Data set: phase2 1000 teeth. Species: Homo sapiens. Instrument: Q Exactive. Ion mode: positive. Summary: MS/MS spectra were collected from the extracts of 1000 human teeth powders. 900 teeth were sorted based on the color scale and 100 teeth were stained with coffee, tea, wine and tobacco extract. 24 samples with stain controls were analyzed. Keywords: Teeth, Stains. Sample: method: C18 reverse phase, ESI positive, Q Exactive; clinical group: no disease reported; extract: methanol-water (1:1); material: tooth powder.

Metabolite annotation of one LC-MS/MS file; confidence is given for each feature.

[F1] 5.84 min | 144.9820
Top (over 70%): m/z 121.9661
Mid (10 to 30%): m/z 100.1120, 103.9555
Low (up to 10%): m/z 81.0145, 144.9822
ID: Unknown.

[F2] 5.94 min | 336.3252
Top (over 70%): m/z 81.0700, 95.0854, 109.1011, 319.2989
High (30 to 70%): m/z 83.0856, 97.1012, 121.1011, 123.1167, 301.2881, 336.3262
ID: Likely formula C22H41NO ([M+H]+, ion C22H42NO+).
Annotated peaks: 336.3262: C22H42NO+ (precursor); 319.2989: C22H39O+ (loss of NH3); 301.2881: C22H37+ (loss of H2O + NH3); 123.1167: C9H15+; 121.1011: C9H13+; 109.1011: C8H13+; 97.1012: C7H13+; 95.0854: C7H11+; 83.0856: C6H11+; 81.0700: C6H9+

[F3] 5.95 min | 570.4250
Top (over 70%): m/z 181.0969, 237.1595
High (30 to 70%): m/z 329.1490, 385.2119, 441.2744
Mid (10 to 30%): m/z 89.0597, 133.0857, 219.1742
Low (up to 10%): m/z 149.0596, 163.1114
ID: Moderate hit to Antioxidant 1024, CC(C)(C)c1cc(CCC(=O)NNC(=O)CCc2cc(C(C)(C)C)c(O)c(C(C)(C)C)c2)cc(C(C)(C)C)c1O; C34H52N2O4 as [M+NH4]+. The formula is firmer than the structure.
Annotated peaks: 441.2744: C26H37N2O4+; 385.2119: C22H29N2O4+; 329.1490: C18H21N2O4+; 237.1595: C13H21N2O2+; 219.1742: C15H23O+; 181.0969: C9H13N2O2+; 163.1114: C11H15O+; 149.0596: C9H9O2+

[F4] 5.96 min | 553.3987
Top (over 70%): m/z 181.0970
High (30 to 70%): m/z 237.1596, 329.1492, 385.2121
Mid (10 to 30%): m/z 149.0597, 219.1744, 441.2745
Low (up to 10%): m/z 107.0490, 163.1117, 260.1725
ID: Putatively Antioxidant 1024 (C34H52N2O4, [M+H]+): C(C)(C)(C)c1cc(CCC(=O)NNC(=O)CCc2cc(C(C)(C)C)c(O)c(C(C)(C)C)c2)cc(C(C)(C)C)c1O A positional isomer or stereoisomer could give the same spectrum.
Annotated peaks: 441.2745: C26H37N2O4+; 385.2121: C22H29N2O4+; 329.1492: C18H21N2O4+; 237.1596: C13H21N2O2+; 219.1744: C15H23O+ from *Cc1cc(C(C)(C)C)c(O)c(C(C)(C)C)c1; 181.0970: C9H13N2O2+; 163.1117: C11H15O+; 149.0597: C9H9O2+

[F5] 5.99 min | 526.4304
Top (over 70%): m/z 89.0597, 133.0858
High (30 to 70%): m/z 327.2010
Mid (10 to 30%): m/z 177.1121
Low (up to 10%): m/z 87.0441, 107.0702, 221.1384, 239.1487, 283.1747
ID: Likely formula C27H56O8 ([M+NH4]+, ion C27H60NO8+). Likely class: Organooxygen compounds.
Annotated peaks: 327.2010: C14H31O8+; 283.1747: C12H27O7+; 239.1487: C10H23O6+
Structure candidates for C27H56O8 [M+NH4]+, most likely first: 19% CCCCCCCCCCCCCOCCOCCOCCOCCOCCOCCOCCO; 10% CCCCCCCCCCCC(C)OCCOCCOCCOCCOCCOCCOCCO (in silico); 71% other

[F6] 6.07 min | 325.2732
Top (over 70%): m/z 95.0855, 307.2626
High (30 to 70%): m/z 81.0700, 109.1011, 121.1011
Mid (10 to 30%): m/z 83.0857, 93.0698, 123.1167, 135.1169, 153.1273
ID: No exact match. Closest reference: FA 20:3 ([M+H]+ 307.2632), shifted by +18.0106 (+H2O). Ion formula C20H37O3+. Suggests water added: a hydrated form, or a less dehydrated ion of the same compound. The scaffold is a hypothesis.
Annotated peaks: 307.2626: C20H35O2+ (loss of H2O); 153.1273: C10H17O+; 135.1169: C10H15+; 123.1167: C9H15+; 121.1011: C9H13+; 109.1011: C8H13+; 95.0855: C7H11+; 93.0698: C7H9+; 83.0857: C6H11+; 81.0700: C6H9+

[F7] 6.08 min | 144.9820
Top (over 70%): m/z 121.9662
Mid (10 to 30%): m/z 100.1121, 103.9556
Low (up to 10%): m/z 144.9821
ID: Unknown.

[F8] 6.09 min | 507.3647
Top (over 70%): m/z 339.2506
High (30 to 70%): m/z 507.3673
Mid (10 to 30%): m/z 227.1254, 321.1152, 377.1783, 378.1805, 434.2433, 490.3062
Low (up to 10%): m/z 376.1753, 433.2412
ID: Unassigned.

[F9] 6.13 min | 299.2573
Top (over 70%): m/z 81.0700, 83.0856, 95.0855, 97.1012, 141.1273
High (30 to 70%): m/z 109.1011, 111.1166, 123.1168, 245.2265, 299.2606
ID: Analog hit: FA 18:2 | [M+H]+ | delta +18.0106 | +H2O. That gives C18H35O3+. Reads as water added: a hydrated form, or a less dehydrated ion of the same compound. The formula is firmer than the structure.
Annotated peaks: 299.2606: C18H35O3+ (precursor); 245.2265: C18H29+ (loss of 3 H2O); 141.1273: C9H17O+; 123.1168: C9H15+; 111.1166: C8H15+; 109.1011: C8H13+; 97.1012: C7H13+; 95.0855: C7H11+; 83.0856: C6H11+; 81.0700: C6H9+

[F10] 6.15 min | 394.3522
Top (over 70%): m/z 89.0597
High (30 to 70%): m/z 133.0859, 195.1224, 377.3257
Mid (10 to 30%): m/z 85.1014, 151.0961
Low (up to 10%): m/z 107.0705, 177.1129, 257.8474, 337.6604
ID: Likely formula C21H44O5 ([M+NH4]+, ion C21H48NO5+). Likely class: Organooxygen compounds.
Annotated peaks: 377.3257: C21H45O5+ (loss of NH3); 195.1224: C8H19O5+; 151.0961: C6H15O4+; 85.1014: C6H13+
Structure candidates for C21H44O5 [M+NH4]+, most likely first: 13% 2-[2-[2-(2-tridecoxyethoxy)ethoxy]ethoxy]ethanol, CCCCCCCCCCCCCOCCOCCOCCOCCO; 6% 2-[2-[2-(2-tridecan-7-yloxyethoxy)ethoxy]ethoxy]ethanol, CCCCCCC(CCCCCC)OCCOCCOCCOCCO; 4% CCCCCCCCCCCC(C)OCCOCCOCCOCCO (in silico); 77% other

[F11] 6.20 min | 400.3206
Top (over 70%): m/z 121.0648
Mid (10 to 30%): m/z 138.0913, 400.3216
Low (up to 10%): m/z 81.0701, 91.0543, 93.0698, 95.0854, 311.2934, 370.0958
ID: FA 18:2 amide of tyramine, C26H41NO2, [M+H]+ (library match). The isomer *NCc1cccc(OC)c1 with * = one 18:2 acyl chain fits about as well. Belongs to N-acyl amide.
Annotated peaks: 400.3216: C26H42NO2+ (precursor); 138.0913: C8H12NO+; 121.0648: C8H9O+; 95.0854: C7H11+; 93.0698: C7H9+; 91.0543: C7H7+; 81.0701: C6H9+

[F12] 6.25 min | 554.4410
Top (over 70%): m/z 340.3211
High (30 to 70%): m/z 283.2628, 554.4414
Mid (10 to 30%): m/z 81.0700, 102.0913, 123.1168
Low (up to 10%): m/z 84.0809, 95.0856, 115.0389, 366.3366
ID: Composition C32H60NO6+; not identified further. Likely class: Fatty Acyls.
Annotated peaks: 554.4414: C32H60NO6+ (precursor); 340.3211: C21H42NO2+; 283.2628: C18H35O2+; 123.1168: C9H15+; 115.0389: C5H7O3+; 102.0913: C5H12NO+; 84.0809: C5H10N+; 81.0700: C6H9+

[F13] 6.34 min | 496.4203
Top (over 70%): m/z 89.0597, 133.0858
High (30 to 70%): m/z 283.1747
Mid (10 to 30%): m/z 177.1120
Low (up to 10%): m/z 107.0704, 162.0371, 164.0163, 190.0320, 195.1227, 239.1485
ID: Likely formula C26H54O7 ([M+NH4]+, ion C26H58NO7+). Likely class: Organooxygen compounds.
Annotated peaks: 283.1747: C12H27O7+; 239.1485: C10H23O6+; 195.1227: C8H19O5+
Structure candidates for C26H54O7 [M+NH4]+, most likely first: 30% 3,6,9,12,15,18-Hexaoxadotriacontan-1-ol, CCCCCCCCCCCCCCOCCOCCOCCOCCOCCOCCO; 7% CCCCCCCCCCCCC(C)OCCOCCOCCOCCOCCOCCO (in silico); 63% other

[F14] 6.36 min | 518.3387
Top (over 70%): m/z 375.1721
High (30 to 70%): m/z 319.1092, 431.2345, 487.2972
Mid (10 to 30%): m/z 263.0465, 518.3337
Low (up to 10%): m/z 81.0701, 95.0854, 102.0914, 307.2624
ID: Not annotated.

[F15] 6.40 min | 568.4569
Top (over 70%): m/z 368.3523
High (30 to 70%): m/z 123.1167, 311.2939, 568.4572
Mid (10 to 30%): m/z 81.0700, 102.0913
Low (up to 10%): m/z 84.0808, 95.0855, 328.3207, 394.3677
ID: Composition C33H62NO6+; not identified further. Likely class: Fatty Acyls.
Annotated peaks: 568.4572: C33H62NO6+ (precursor); 394.3677: C25H48NO2+; 368.3523: C23H46NO2+; 311.2939: C20H39O2+; 123.1167: C9H15+; 102.0913: C5H12NO+; 84.0808: C5H10N+; 81.0700: C6H9+

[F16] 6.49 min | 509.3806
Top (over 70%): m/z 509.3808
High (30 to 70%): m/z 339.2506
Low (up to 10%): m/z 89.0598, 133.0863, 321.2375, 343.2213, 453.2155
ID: No annotation.

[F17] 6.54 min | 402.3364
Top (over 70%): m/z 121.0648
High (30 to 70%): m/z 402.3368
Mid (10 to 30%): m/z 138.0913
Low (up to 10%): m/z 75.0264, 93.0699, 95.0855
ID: Likely formula C26H43NO2 ([M+H]+, ion C26H44NO2+). Likely class: Phenols.
Annotated peaks: 402.3368: C26H44NO2+ (precursor); 138.0913: C8H12NO+; 121.0648: C8H9O+

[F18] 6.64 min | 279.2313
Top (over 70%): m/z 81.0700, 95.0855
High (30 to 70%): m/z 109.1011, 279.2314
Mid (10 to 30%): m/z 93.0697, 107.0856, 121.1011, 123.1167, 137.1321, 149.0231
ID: C18H30O2, seen as [M+H]+: FA 18:3. Double-bond position and branching are not determined. Class: fatty acid.
Annotated peaks: 279.2314: C18H31O2+ (precursor); 137.1321: C10H17+; 123.1167: C9H15+; 121.1011: C9H13+; 109.1011: C8H13+; 107.0856: C8H11+; 95.0855: C7H11+; 93.0697: C7H9+; 81.0700: C6H9+

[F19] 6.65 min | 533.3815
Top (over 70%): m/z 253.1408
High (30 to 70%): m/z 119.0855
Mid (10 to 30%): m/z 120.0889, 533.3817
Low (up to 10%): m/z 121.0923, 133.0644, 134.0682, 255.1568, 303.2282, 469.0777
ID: No confident match or formula.

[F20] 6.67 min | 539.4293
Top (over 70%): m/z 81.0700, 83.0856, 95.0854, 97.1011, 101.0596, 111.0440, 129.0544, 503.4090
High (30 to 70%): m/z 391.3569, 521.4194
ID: Ion formula probably C32H59O6+. This ion alone may not settle the call.
Annotated peaks: 521.4194: C32H57O5+ (loss of H2O); 503.4090: C32H55O4+ (loss of 2 H2O); 391.3569: C26H47O2+; 129.0544: C6H9O3+; 111.0440: C6H7O2+; 101.0596: C5H9O2+; 97.1011: C7H13+; 95.0854: C7H11+; 83.0856: C6H11+; 81.0700: C6H9+

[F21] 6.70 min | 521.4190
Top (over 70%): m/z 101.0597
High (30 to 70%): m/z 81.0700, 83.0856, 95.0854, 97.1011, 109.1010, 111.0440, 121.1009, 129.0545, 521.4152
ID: Ion formula probably C32H57O5+.
Annotated peaks: 521.4152: C32H57O5+ (precursor); 129.0545: C6H9O3+; 121.1009: C9H13+; 111.0440: C6H7O2+; 109.1010: C8H13+; 101.0597: C5H9O2+; 97.1011: C7H13+; 95.0854: C7H11+; 83.0856: C6H11+; 81.0700: C6H9+

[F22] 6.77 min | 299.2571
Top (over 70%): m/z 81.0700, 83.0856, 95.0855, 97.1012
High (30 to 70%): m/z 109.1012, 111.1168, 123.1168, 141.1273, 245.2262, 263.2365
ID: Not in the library, but it fragments like FA 18:2 offset by +18.0106 = +H2O. Ion formula C18H35O3+. Probably water added: a hydrated form, or a less dehydrated ion of the same compound; the site is not known. The scaffold is a hypothesis.
Annotated peaks: 263.2365: C18H31O+ (loss of 2 H2O); 245.2262: C18H29+ (loss of 3 H2O); 141.1273: C9H17O+; 123.1168: C9H15+; 111.1168: C8H15+; 109.1012: C8H13+; 97.1012: C7H13+; 95.0855: C7H11+; 83.0856: C6H11+; 81.0700: C6H9+

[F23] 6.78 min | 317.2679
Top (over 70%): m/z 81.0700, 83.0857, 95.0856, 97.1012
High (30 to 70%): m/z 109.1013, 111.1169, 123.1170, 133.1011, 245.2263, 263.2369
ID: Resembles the [M+H]+ spectrum of 8-hydroxy-8-(3-octyloxiran-2-yl)octanoic acid (CCCCCCCCC1OC1C(O)CCCCCCC(=O)O, m/z 315.2530); the precursor differs by +H2. Formula C18H36O4, [M+H]+. Most simply two more hydrogens (a reduced form), position undetermined. Treat the relationship as a lead only.
Annotated peaks: 263.2369: C18H31O+ (loss of 3 H2O); 245.2263: C18H29+ (loss of H8O4); 133.1011: C10H13+; 123.1170: C9H15+; 111.1169: C8H15+; 109.1013: C8H13+; 97.1012: C7H13+; 95.0856: C7H11+; 83.0857: C6H11+; 81.0700: C6H9+

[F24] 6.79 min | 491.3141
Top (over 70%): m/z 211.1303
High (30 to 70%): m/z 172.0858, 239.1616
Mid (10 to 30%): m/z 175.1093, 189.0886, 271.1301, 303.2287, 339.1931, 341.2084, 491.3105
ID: Unassigned.

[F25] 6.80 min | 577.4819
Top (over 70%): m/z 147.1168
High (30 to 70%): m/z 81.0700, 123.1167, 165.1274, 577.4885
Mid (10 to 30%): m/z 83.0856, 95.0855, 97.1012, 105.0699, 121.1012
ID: Ion formula probably C36H65O5+. This ion alone may not settle the call.
Annotated peaks: 577.4885: C36H65O5+ (precursor); 165.1274: C11H17O+; 147.1168: C11H15+; 123.1167: C9H15+; 121.1012: C9H13+; 105.0699: C8H9+; 97.1012: C7H13+; 95.0855: C7H11+; 83.0856: C6H11+; 81.0700: C6H9+

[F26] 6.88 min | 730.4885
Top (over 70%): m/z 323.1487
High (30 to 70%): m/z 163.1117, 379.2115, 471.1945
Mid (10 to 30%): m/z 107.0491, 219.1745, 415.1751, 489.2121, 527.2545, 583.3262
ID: Likely formula C42H64O9 ([M+NH4]+, ion C42H68NO9+). Likely class: Benzene and substituted derivatives.
Annotated peaks: 489.2121: C26H33O9+; 415.1751: C23H27O7+; 379.2115: C21H31O6+; 323.1487: C17H23O6+; 219.1745: C15H23O+; 163.1117: C11H15O+; 107.0491: C7H7O+
Structure candidates for C42H64O9 [M+NH4]+, most likely first: 12% CCC(=O)OCC(CO)(COC(=O)CCc1cc(C(C)(C)C)c(O)c(C(C)(C)C)c1)COC(=O)CCc1cc(C(C)(C)C)c(O)c(C(C)(C)C)c1 (in silico); 8% CC(C)(C)c1cc(CCC(=O)OCC(CO)(COCC2CO2)COC(=O)CCc2cc(C(C)(C)C)c(O)c(C(C)(C)C)c2)cc(C(C)(C)C)c1O (in silico); 80% other

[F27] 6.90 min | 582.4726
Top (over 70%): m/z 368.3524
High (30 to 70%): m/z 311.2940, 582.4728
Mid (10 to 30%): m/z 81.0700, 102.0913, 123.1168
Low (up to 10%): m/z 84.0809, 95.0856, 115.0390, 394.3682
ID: Composition C34H64NO6+; not identified further.
Annotated peaks: 582.4728: C34H64NO6+ (precursor); 394.3682: C25H48NO2+; 368.3524: C23H46NO2+; 311.2940: C20H39O2+; 123.1168: C9H15+; 115.0390: C5H7O3+; 102.0913: C5H12NO+; 84.0809: C5H10N+; 81.0700: C6H9+

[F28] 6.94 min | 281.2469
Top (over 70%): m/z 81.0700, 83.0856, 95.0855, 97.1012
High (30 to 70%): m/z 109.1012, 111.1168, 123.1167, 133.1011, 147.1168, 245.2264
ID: Composition C18H33O2+; not identified further. Likely class: Fatty Acyls.
Annotated peaks: 245.2264: C18H29+ (loss of 2 H2O); 147.1168: C11H15+; 133.1011: C10H13+; 123.1167: C9H15+; 111.1168: C8H15+; 109.1012: C8H13+; 97.1012: C7H13+; 95.0855: C7H11+; 83.0856: C6H11+; 81.0700: C6H9+

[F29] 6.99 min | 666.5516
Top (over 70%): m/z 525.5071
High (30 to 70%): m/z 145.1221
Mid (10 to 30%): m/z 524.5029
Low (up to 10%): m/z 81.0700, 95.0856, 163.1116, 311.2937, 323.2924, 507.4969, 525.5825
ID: No confident match or formula.

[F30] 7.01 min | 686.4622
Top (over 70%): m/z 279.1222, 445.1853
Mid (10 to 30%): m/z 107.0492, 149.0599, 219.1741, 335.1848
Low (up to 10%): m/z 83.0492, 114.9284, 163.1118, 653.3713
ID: Likely formula C40H60O8 ([M+NH4]+, ion C40H64NO8+). Likely class: Benzene and substituted derivatives.
Annotated peaks: 445.1853: C24H29O8+; 335.1848: C19H27O5+; 279.1222: C15H19O5+; 219.1741: C15H23O+; 163.1118: C11H15O+; 149.0599: C9H9O2+; 107.0492: C7H7O+; 83.0492: C5H7O+
Structure candidates for C40H60O8 [M+NH4]+, most likely first: 19% CC(C)(C)c1cc(CCC(=O)OCC2(COC(=O)CCc3cc(C(C)(C)C)c(O)c(C(C)(C)C)c3)COCOC2)cc(C(C)(C)C)c1O (in silico); 5% CC(COC=O)(COC(=O)CCc1cc(C(C)(C)C)c(O)c(C(C)(C)C)c1)COC(=O)CCc1cc(C(C)(C)C)c(O)c(C(C)(C)C)c1; 76% other

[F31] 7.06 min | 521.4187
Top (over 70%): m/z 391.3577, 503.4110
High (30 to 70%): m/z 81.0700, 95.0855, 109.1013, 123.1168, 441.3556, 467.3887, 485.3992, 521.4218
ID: The ion is best explained as C32H57O5+.
Annotated peaks: 521.4218: C32H57O5+ (precursor); 503.4110: C32H55O4+ (loss of H2O); 485.3992: C32H53O3+ (loss of 2 H2O); 467.3887: C32H51O2+ (loss of 3 H2O); 441.3556: C26H49O5+ (loss of C6H8); 391.3577: C26H47O2+; 123.1168: C9H15+; 109.1013: C8H13+; 95.0855: C7H11+; 81.0700: C6H9+

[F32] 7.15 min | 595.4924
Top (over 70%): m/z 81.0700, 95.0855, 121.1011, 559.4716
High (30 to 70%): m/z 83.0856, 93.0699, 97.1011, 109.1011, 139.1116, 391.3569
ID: Composition C36H67O6+; not identified further. Likely class: Fatty Acyls.
Annotated peaks: 559.4716: C36H63O4+ (loss of 2 H2O); 391.3569: C26H47O2+; 139.1116: C9H15O+; 121.1011: C9H13+; 109.1011: C8H13+; 97.1011: C7H13+; 95.0855: C7H11+; 93.0699: C7H9+; 83.0856: C6H11+; 81.0700: C6H9+

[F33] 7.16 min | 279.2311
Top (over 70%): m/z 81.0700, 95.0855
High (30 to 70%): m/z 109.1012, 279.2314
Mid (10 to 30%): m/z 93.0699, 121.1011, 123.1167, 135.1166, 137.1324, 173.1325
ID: C18H30O2, seen as [M+H]+: FA 18:3. The chain is known only by its carbons and double bonds. Compound class: fatty acid.
Annotated peaks: 279.2314: C18H31O2+ (precursor); 137.1324: C10H17+; 135.1166: C10H15+; 123.1167: C9H15+; 121.1011: C9H13+; 109.1012: C8H13+; 95.0855: C7H11+; 93.0699: C7H9+; 81.0700: C6H9+

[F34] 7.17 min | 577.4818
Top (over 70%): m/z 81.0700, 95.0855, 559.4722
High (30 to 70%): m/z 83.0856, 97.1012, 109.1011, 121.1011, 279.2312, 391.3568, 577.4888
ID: Unknown.

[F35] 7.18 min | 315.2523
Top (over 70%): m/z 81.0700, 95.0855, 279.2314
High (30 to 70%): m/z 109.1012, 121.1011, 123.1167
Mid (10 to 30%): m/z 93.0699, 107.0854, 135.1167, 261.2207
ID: Likely formula C18H34O4 ([M+H]+, ion C18H35O4+).
Annotated peaks: 279.2314: C18H31O2+ (loss of 2 H2O); 261.2207: C18H29O+ (loss of 3 H2O); 135.1167: C10H15+; 123.1167: C9H15+; 121.1011: C9H13+; 109.1012: C8H13+; 107.0854: C8H11+; 95.0855: C7H11+; 93.0699: C7H9+; 81.0700: C6H9+
Structure candidates for C18H34O4 [M+H]+, most likely first: 10% 18-hydroxy-(9,10)-epoxy-octadecanoate, O=C(O)CCCCCCCC1OC1CCCCCCCCO; 90% other

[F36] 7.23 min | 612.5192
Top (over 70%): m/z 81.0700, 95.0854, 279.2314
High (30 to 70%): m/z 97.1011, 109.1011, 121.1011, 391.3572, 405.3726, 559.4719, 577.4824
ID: Likely formula C36H66O6 ([M+NH4]+, ion C36H70NO6+).
Annotated peaks: 577.4824: C36H65O5+ (loss of H2O + NH3); 559.4719: C36H63O4+ (loss of 2 H2O + NH3); 405.3726: C27H49O2+; 391.3572: C26H47O2+; 279.2314: C18H31O2+; 121.1011: C9H13+; 109.1011: C8H13+; 97.1011: C7H13+; 95.0854: C7H11+; 81.0700: C6H9+

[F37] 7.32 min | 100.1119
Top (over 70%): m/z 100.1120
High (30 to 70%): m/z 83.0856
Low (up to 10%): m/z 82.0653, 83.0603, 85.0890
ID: Composition C6H14N+; not identified further.
Annotated peaks: 100.1120: C6H14N+ (precursor); 83.0856: C6H11+ (loss of NH3)

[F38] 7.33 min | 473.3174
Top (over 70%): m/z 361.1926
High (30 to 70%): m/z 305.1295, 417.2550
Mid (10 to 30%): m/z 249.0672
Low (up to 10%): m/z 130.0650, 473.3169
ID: Likely formula C29H45O3P ([M+H]+, ion C29H46O3P+). Likely class: Benzene and substituted derivatives.
Annotated peaks: 473.3169: C29H46O3P+ (precursor); 417.2550: C25H38O3P+ (loss of C4H8); 361.1926: C21H30O3P+; 305.1295: C17H22O3P+; 249.0672: C13H14O3P+
Structure candidates for C29H45O3P [M+H]+, most likely first: 25% CC(C)(C)c1ccc(OP(C)(=O)Oc2ccc(C(C)(C)C)cc2C(C)(C)C)c(C(C)(C)C)c1; 14% bis(2,4-ditert-butylphenyl) methyl phosphite, COP(Oc1ccc(C(C)(C)C)cc1C(C)(C)C)Oc1ccc(C(C)(C)C)cc1C(C)(C)C; 11% Cc1cc(C(C)(C)C)c(OP(O)Oc2ccc(C(C)(C)C)cc2C(C)(C)C)c(C(C)(C)C)c1; 50% other
